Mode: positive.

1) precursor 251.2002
55.0545 | 31 C4H7+ / 59.0493 | 25 C3H7O+ / 67.0542 | 77 C5H7+ / 69.0698 | 19 C5H9+ / 79.0541 | 29 C6H7+ / 81.0698 | 97 C6H9+ / 93.0697 | 28 C7H9+ / 95.0854 | 100 C7H11+ / 107.0856 | 21 C8H11+ / 109.1011 | 76 C8H13+ / 123.1166 | 26 C9H15+ / 215.1792 | 19 C16H23+ / 233.1891 | 31 C16H25O+ / 251.2004 | 87 precursor
ID: The ion is C16H27O2+. Likely class: Fatty Acyls. Retention time: 5.8 min.

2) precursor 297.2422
55.0545 | 22 C4H7+ / 57.0701 | 23 C4H9+ / 67.0543 | 71 C5H7+ / 69.0699 | 26 C5H9+ / 81.0698 | 81 C6H9+ / 85.1011 | 44 C6H13+ / 93.0699 | 28 C7H9+ / 95.0855 | 66 C7H11+ / 109.1012 | 26 C8H13+ / 113.0960 | 54 C7H13O+ / 121.1011 | 21 C9H13+ / 133.1012 | 24 C10H13+ / 261.2212 | 22 C18H29O+ / 279.2317 | 100 C18H31O2+
ID: The ion is C18H33O3+. Retention time: 5.8 min.

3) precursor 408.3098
81.0698 | 17 C6H9+ / 93.0698 | 12 C7H9+ / 95.0855 | 12 C7H11+ / 105.0698 | 16 C8H9+ / 107.0859 | 13 C8H11+ / 119.0856 | 16 C9H11+ / 145.1012 | 15 C11H13+ / 159.1169 | 16 C12H15+ / 213.1635 | 13 C16H21+ / 353.2467 | 12 / 354.2507 | 25 / 355.2627 | 100 C24H35O2+ / 372.2621 | 10 / 373.2727 | 40 C24H37O3+
ID: The ion is C24H42NO4+. Retention time: 5.8 min.
Ranked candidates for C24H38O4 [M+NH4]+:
- 0.30 Apocholic acid, CC(CCC(=O)O)C1CCC2=C3CCC4CC(O)CCC4(C)C3CC(O)C21C
- 0.03 7alpha,12alpha-Dihydroxy-5beta-chol-2-en-24-oic Acid, CC(CCC(=O)O)C1CCC2C3C(O)CC4CC=CCC4(C)C3CC(O)C12C
- 0.67 not listed

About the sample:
Species: Mus musculus
MS platform: Q Exactive
Extract: 70% methanol
Genotype: heterozygous Baat knockout
Material: feces
Title: BAAT knockout mouse metabolome
